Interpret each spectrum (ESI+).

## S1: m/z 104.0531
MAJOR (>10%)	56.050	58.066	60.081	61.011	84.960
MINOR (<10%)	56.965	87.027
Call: Composition C4H10NS+; not identified further. May be an in-source fragment. Estimated probability 1.00. Elutes at 87 s.
Peak formulas, by exact mass: m/z 61.011 C2H5S+ loss of C2H5N; m/z 60.081 C3H10N+ loss of CS; m/z 58.066 C3H8N+ loss of CH2S; m/z 56.050 C3H6N+ loss of CH4S

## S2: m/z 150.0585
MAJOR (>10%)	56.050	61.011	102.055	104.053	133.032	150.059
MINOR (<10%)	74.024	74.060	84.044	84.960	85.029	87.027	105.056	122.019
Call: [M+H]+ of Methionine (C5H11NO2S); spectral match. C(=O)(O)C(N)CCSC. Compound class: Organic acids and derivatives / Carboxylic acids and derivatives. Elutes at 88 s.
Peak formulas, by exact mass: m/z 150.059 C5H12NO2S+ precursor; m/z 133.032 C5H9O2S+ loss of NH3; m/z 104.053 C4H10NS+ loss of CH2O2; m/z 102.055 C4H8NO2+ loss of CH4S; m/z 87.027 C4H7S+ loss of CH5NO2; m/z 85.029 C4H5O2+ loss of CH7NS; m/z 84.044 C4H6NO+ loss of CH6OS; m/z 74.060 C3H8NO+ loss of C2H4OS; m/z 74.024 C2H4NO2+ loss of C3H8S; m/z 61.011 C2H5S+ loss of C3H7NO2; m/z 56.050 C3H6N+ loss of C2H6O2S

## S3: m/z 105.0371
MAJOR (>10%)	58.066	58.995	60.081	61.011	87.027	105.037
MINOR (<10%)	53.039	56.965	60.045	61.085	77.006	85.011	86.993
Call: C4H9OS+; most likely C4H8OS as [M+H]+. No structure assigned. Estimated probability 0.94. Elutes at 108 s.
Possible structures (probability): tetrahydrothiophene 1-oxide, O=S1CCCC1 as [M+H]+ (7%); Thiodiglycol, OCCSCCO as [M+H-H2O]+ (4%); not listed (89%)
Peak formulas, by exact mass: m/z 105.037 C4H9OS+ precursor; m/z 87.027 C4H7S+ loss of H2O; m/z 61.011 C2H5S+ loss of C2H4O; m/z 58.995 C2H3S+ loss of C2H6O

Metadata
Method: positive mode, data-dependent MS2, Q Exactive
Run type: pooled QC
Title: Metabolomics Workbench ST000288 - GNPS - Metabolomic profiling of AML Cell Lines
